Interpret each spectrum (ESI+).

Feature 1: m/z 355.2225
83.085=19[C6H11+]  98.984=26[H4O4P+]  101.096=36[C6H13O+]  103.075=8[C5H11O2+]  112.950=4  119.977=4  124.999=7[C2H6O4P+]  143.010=17[C2H8O5P+]  174.127=6  199.072=100[C6H16O5P+]
205.124=5  207.101=5  255.134=29[C10H24O5P+]  295.132=8  299.158=8  308.898=10  313.252=4  355.224=27[C16H36O6P+ (precursor)]
Call: Ion C16H36O6P+, likely [M+H]+ of C16H35O6P; structure open. Likely class: Organic phosphoric acids and derivatives. (p = 0.97). Eluted at 10.3 min.
Ranked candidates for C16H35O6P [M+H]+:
  CCCCOCCOP(=O)(OCCCC)OCCOCCCC (in silico): 0.22
  other: 0.78

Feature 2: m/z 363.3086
85.101=17[C6H13+]  87.044=1  89.059=100  97.101=2  99.116=2  107.070=6[C4H11O3+]  111.116=1  113.132=1  115.075=1  130.085=1
133.085=38  151.096=6[C6H15O4+]  177.111=6  195.122=19[C8H19O5+]  207.080=2  271.146=1  281.130=1  299.141=2  330.913=2  363.311=7[C20H43O5+ (precursor)]
Call: The ion is C20H43O5+. Likely class: Organooxygen compounds. (p = 1.00). Eluted at 10.9 min.

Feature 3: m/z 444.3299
81.070=39[C6H9+]  83.085=18[C6H11+]  86.060=16  93.069=15[C7H9+]  95.085=57[C7H11+]  97.101=23[C7H13+]  107.085=9[C8H11+]  109.101=44[C8H13+]  119.085=16[C9H11+]  121.101=20[C9H13+]
123.116=35[C9H15+]  133.101=15[C10H13+]  137.132=16[C10H17+]  149.131=9[C11H17+]  161.132=14[C12H17+]  163.147=15[C12H19+]  175.148=9[C13H19+]  235.240=14[C17H31+]  245.225=48  263.236=100[C18H31O+]
281.246=18[C18H33O2+]  307.262=25[C20H35O2+]
Call: Ion C24H46NO6+, likely [M+NH4]+ of C24H42O6; structure open. Likely class: Fatty Acyls. (p = 0.99). Eluted at 11.2 min.

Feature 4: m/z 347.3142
80.111=2  85.101=15[C6H13+]  89.059=100  133.085=19  141.164=3  151.096=38[C6H15O4+]  256.253=3
Call: The ion is C20H43O4+. Likely class: Organooxygen compounds. (p = 1.00). Eluted at 11.4 min.

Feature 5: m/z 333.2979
85.101=53[C6H13+]  89.059=100  99.116=2  107.070=5[C4H11O3+]  111.116=1  113.132=1  130.086=1  133.085=18  151.096=59[C6H15O4+]
Call: The ion is C19H41O4+. Likely class: Organooxygen compounds. (p = 1.00). Eluted at 10.9 min.

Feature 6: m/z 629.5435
81.070=6[C6H9+]  83.085=4  95.085=5[C7H11+]  97.101=2  107.085=1  109.101=1  135.117=1  163.148=8[C12H19+]  173.132=4[C13H17+]  180.174=17[C12H22N+]
181.158=5[C12H21O+]  198.185=2  208.168=5[C13H22NO+]  226.179=100[C13H24NO2+]  244.190=1  245.174=4  283.189=4  300.216=6[C16H30NO4+]  313.273=1  341.304=13[C21H41O3+]
459.819=1  566.476=42[C34H64NO5+ (C2H9NO lost)]
Call: Ion C36H73N2O6+, likely [M+NH4]+ of C36H69NO6; structure open. Likely class: Glycerolipids. (p = 0.95). Eluted at 12.6 min.
Ranked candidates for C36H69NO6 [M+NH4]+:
  CCCCCCCCCCCCCCCCCCCC(=O)OC(CO)COC(=O)CCCCCCCCCCCC(N)=O (in silico): 0.13
  other: 0.87

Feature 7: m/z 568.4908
81.070=5[C6H9+]  83.085=4[C6H11+]  85.101=7[C6H13+]  93.069=1  95.085=11[C7H11+]  97.101=4[C7H13+]  105.069=1  109.101=6[C8H13+]  111.116=1  123.116=2
137.132=1  175.148=2  210.184=12[C13H24NO+]  228.195=5[C13H26NO2+]  282.279=3  285.277=1  341.304=100[C21H41O3+]
Call: Ion C34H66NO5+, likely [M+H]+ of C34H65NO5; structure open. Likely class: Glycerolipids. (p = 0.73). Eluted at 12.2 min.

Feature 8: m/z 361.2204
91.054=1  95.085=2  109.101=1  111.007=2[C5H3O3+]  119.086=1  129.018=100[C5H5O4+]  139.002=2  157.013=6[C6H5O5+]  163.075=4  164.078=2
185.080=47[C9H13O4+]  191.123=1  259.154=2  288.137=1  305.163=12
Call: [M+H]+, C18H32O7, CCCCOC(=O)CC(O)(CC(=O)OCCCC)C(=O)OCCCC, Tributyl citrate [level 2]. Class: Organic acids and derivatives > Carboxylic acids and derivatives. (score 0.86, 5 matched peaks). Eluted at 10.5 min.

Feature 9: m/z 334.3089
81.070=23[C6H9+]  91.912=6  95.085=25[C7H11+]  97.101=5[C7H13+]  107.085=5[C8H11+]  109.101=18[C8H13+]  117.054=11  121.101=5[C9H13+]  123.116=7[C9H15+]  132.851=4
133.101=5[C10H13+]  180.175=16[C12H22N+]  220.175=4  226.179=5  317.281=10  334.309=100[C22H40NO+ (precursor)]
Call: The ion is C22H40NO+. (p = 0.98). Eluted at 11.4 min.

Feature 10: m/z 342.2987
81.070=19[C6H9+]  83.085=7[C6H11+]  87.977=6  93.070=8[C7H9+]  95.085=27[C7H11+]  97.064=6[C6H9O+]  97.101=9[C7H13+]  107.085=6[C8H11+]  109.101=9[C8H13+]  121.101=10[C9H13+]
135.116=7[C10H15+]  172.115=6  256.226=32[C15H30NO2+ (C5H10O lost)]  279.230=6[C18H31O2+ (C2H9NO lost)]  297.243=6  307.261=100[C20H35O2+ (H2O + NH3 lost)]
Call: The ion is C20H40NO3+. (p = 0.99). Eluted at 10.5 min.

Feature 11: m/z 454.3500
81.070=34[C6H9+]  83.085=22[C6H11+]  91.054=10[C7H7+]  93.069=12[C7H9+]  95.085=55[C7H11+]  97.101=16[C7H13+]  107.085=13[C8H11+]  109.101=34[C8H13+]  111.080=13[C7H11O+]  119.085=15[C9H11+]
121.101=10[C9H13+]  133.100=43[C10H13+]  147.116=14[C11H15+]  149.132=16[C11H17+]  163.147=14[C12H19+]  173.132=22[C13H17+]  175.147=43[C13H19+]  191.142=16[C13H19O+]  193.158=19[C13H21O+]  209.153=86[C13H21O2+]
227.163=25[C13H23O3+]  244.189=100[C13H26NO3+]
Call: Ion formula probably C26H48NO5+. (p = 0.83). Eluted at 10.9 min.

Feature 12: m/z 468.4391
81.070=14[C6H9+]  83.085=23[C6H11+]  93.070=4  95.085=40[C7H11+]  97.064=4  97.101=18[C7H13+]  109.101=32[C8H13+]  111.080=4[C7H11O+]  119.085=6[C9H11+]  123.116=3
133.101=10[C10H13+]  135.116=3  137.095=3  147.116=9[C11H15+]  151.111=3  151.148=10[C11H19+]  175.147=71[C13H19+]  193.158=39[C13H21O+]  210.186=5  211.169=16[C13H23O2+]
228.195=100[C13H26NO2+]  229.179=5[C13H25O3+]
Call: Level 4: C29H57NO3 | [M+H]+. Eluted at 12.0 min.

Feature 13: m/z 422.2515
128.103=4  177.090=19[C11H13O2+]  189.090=12[C12H13O2+]  196.169=12[C12H22NO+]  217.085=49[C13H13O3+]  219.101=10[C13H15O3+]  249.073=7  273.147=100[C17H21O3+]  275.163=7[C17H23O3+]  303.157=79[C18H23O4+]
348.271=5  349.163=75[C19H25O6+ (C4H11N lost)]  400.907=6  405.224=40
Call: Ion C23H36NO6+, likely [M+NH4]+ of C23H32O6; structure open. (p = 0.88). Eluted at 10.5 min.

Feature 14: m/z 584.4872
81.070=9[C6H9+]  83.085=6[C6H11+]  85.101=2  95.085=10[C7H11+]  97.101=2  107.085=6[C8H11+]  109.101=2  111.080=2  121.101=6[C9H13+]  163.147=12[C12H19+]
173.132=2  180.174=26[C12H22N+]  181.158=5[C12H21O+]  195.122=2  198.184=2  208.168=2  226.179=100[C13H24NO2+]  245.174=2  283.281=2  300.215=5[C16H30NO4+]
341.304=14[C21H41O3+]  566.476=30[C34H64NO5+ (H2O lost)]
Call: Ion C34H66NO6+, likely [M+H]+ of C34H65NO6; structure open. Likely class: Glycerolipids. (p = 0.99). Eluted at 12.6 min.
Ranked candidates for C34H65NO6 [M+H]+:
  CCCCCCCCCCCCCCCCCC(=O)OC(CO)COC(=O)CCCCCCCCCCCC(N)=O (in silico): 0.13
  other: 0.87

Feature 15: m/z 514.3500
78.947=1  95.085=2  107.049=42[C7H7O+]  108.145=1  149.059=88[C9H9O2+]  163.111=12[C11H15O+]  205.122=100[C13H17O2+]  219.174=47[C15H23O+]  261.185=7[C17H25O2+]  264.815=1
329.137=12[C19H21O5+]  353.173=3  441.266=2  447.346=2
Call: The ion is C31H48NO5+. (p = 0.95). Eluted at 11.2 min.

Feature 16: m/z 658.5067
83.085=2[C6H11+]  85.101=29[C6H13+]  87.044=10[C4H7O2+]  89.059=100[C4H9O2+]  91.912=2  97.101=2[C7H13+]  99.116=2[C7H15+]  107.070=2[C4H11O3+]  111.116=2[C8H15+]  113.132=2[C8H17+]
117.091=9[C6H13O2+]  131.070=2[C6H11O3+]  133.085=77[C6H13O3+]  177.111=25[C8H17O4+]  221.138=4[C10H21O5+]  227.200=9  271.263=3[C17H35O2+]  283.174=2[C12H27O7+]  315.287=2  459.277=5
641.480=8[C33H69O11+ (NH3 lost)]  658.500=5[C33H72NO11+ (precursor)]
Call: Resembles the [M+NH4]+ spectrum of Polidocanol (CCCCCCCCCCCCOCCOCCOCCOCCOCCOCCOCCOCCOCCO, m/z 600.4681); the precursor differs by +C3H6O. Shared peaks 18, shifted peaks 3. Formula C33H68O11, [M+NH4]+. The link is tentative. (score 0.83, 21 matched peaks). Eluted at 10.8 min.

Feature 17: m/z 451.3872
81.070=6[C6H9+]  83.085=2  89.059=2  93.069=2  95.085=5[C7H11+]  105.069=17[C8H9+]  107.085=2  109.101=2  119.085=2  121.101=3
145.100=2  209.200=6[C13H25N2+]  210.184=97[C13H24NO+]  227.211=18[C13H27N2O+]  302.118=15  384.323=6[C26H42NO+ (CH9NO2 lost)]  385.309=8  401.350=6[C26H45N2O+ (CH6O2 lost)]  402.335=31[C26H44NO2+ (CH7NO lost)]  406.181=3
419.361=100[C26H47N2O2+ (CH4O lost)]  451.384=10[C27H51N2O3+ (precursor)]
Call: The ion is C27H51N2O3+. (p = 0.97). Eluted at 10.6 min.

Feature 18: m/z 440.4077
81.070=7[C6H9+]  83.085=7[C6H11+]  95.085=13[C7H11+]  97.101=8[C7H13+]  107.085=7[C8H11+]  109.101=3  111.080=2  121.100=2  125.096=2  147.117=2
163.148=13[C12H19+]  173.132=2  175.148=8[C13H19+]  175.996=2  180.174=21[C12H22N+]  181.158=3  193.158=3  198.185=3  208.169=3  226.179=100[C13H24NO2+]
228.196=11[C13H26NO2+]  245.174=7
Call: Ion C27H54NO3+; neutral C27H53NO3, RDBE 2; structure open. Eluted at 13.0 min.

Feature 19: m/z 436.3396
81.070=8[C6H9+]  83.085=4  91.054=2  93.069=4  95.085=10[C7H11+]  97.101=2  107.085=3  109.101=5[C8H13+]  111.080=2  119.085=2
121.101=3  133.101=5[C10H13+]  163.148=2  175.147=5[C13H19+]  193.158=3  208.169=2  209.153=2  210.184=100[C13H24NO+]  224.199=3  228.195=8[C13H26NO2+]
418.330=10[C26H44NO3+ (H2O lost)]  436.340=35[C26H46NO4+ (precursor)]
Call: The ion is C26H46NO4+. (p = 0.91). Eluted at 10.9 min.

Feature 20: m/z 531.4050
77.006=7[C2H5OS+]  81.070=1  83.085=2  85.101=14[C6H13+]  91.911=2  95.085=2  97.101=10[C7H13+]  105.000=100[C3H5O2S+]  111.116=4  123.011=2
132.826=2  273.186=3  345.208=4
Call: Ion C30H59O5S+, likely [M+H]+ of C30H58O5S; structure open. Likely class: Carboxylic acids and derivatives. (p = 0.97). Eluted at 11.2 min.
Ranked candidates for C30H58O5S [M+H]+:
  Didodecyl 3,3'-sulphinylbispropionate, CCCCCCCCCCCCOC(=O)CC[S+]([O-])CCC(=O)OCCCCCCCCCCCC: 0.44
  CCCCCCCCCCCCOC(=O)CCSCCC(=O)OCCCCCCC(O)CCCCC: 0.04
  CCCCCCCCCCCCOC(=O)CCSCC(O)C(=O)OCCCCCCCCCCCC: 0.03
  CCCCCCCCCCCCOC(=O)CCSCCC(=O)OCCCCCCCCCCCCO (in silico): 0.03
  other: 0.46

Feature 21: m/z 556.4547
81.070=5[C6H9+]  83.085=6[C6H11+]  85.101=1  95.085=6[C7H11+]  97.101=3  107.085=3  109.101=3  111.080=1  121.101=4[C9H13+]  163.147=11[C12H19+]
173.132=1  180.174=22[C12H22N+]  181.158=3  198.185=4[C12H24NO+]  208.168=5[C13H22NO+]  226.179=100[C13H24NO2+]  245.173=3  283.189=4  300.215=5[C16H30NO4+]  313.272=19[C19H37O3+]
538.443=21[C32H60NO5+ (H2O lost)]
Call: Ion C32H62NO6+, likely [M+H]+ of C32H61NO6; structure open. Likely class: Glycerolipids. (p = 1.00). Eluted at 11.9 min.
Ranked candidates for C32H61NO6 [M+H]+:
  CCCCCCCCCCCCCCCC(=O)OC(CO)COC(=O)CCCCCCCCCCCC(N)=O (in silico): 0.10
  other: 0.90

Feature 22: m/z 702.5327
83.085=2  85.101=20[C6H13+]  87.044=9[C4H7O2+]  89.059=100[C4H9O2+]  91.911=2  101.982=2  107.069=3  111.117=3  117.090=11[C6H13O2+]  131.070=3
133.085=63[C6H13O3+]  175.096=2  177.111=19[C8H17O4+]  184.194=2  187.934=2  210.185=2  221.137=3  227.200=7[C14H27O2+]  379.155=2  397.945=2
685.506=4  702.532=3[C35H76NO12+ (precursor)]
Call: Ion C35H76NO12+, likely [M+NH4]+ of C35H72O12; structure open. Likely class: Organooxygen compounds. (p = 0.91). Eluted at 10.8 min.
Ranked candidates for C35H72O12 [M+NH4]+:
  CCCCCCCCCCCCCOCCOCCOCCOCCOCCOCCOCCOCCOCCOCCOCCO: 0.30
  CC(C)CCCCCCCCCCOCCOCCOCCOCCOCCOCCOCCOCCOCCOCCOCCO: 0.08
  other: 0.62

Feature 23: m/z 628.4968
83.085=4[C6H11+]  85.101=15[C6H13+]  87.044=4[C4H7O2+]  89.059=100[C4H9O2+]  117.091=5[C6H13O2+]  133.086=62[C6H13O3+]  177.111=19[C8H17O4+]  191.087=4  275.159=4  285.006=4
285.277=5[C18H37O2+]  372.406=4  415.252=5[C18H39O10+]  611.465=5
Call: Level 3: related to the [M+NH4]+ ion of Polidocanol, CCCCCCCCCCCCOCCOCCOCCOCCOCCOCCOCCOCCOCCO, with +C2H4 (+28.0313 Da). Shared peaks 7, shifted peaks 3. Formula C32H66O10, [M+NH4]+. The formula is firmer than the structure. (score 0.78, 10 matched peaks). Eluted at 11.3 min.

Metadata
Source given for the study: environmental samples
Instrument: Q Exactive
Material: soil dissolved organic matter
Method: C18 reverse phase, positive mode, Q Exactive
Setting: Amazon rain-forest soil
Extract: solid phase extraction (PPL), methanol
Data set: Soil DOM
Accession: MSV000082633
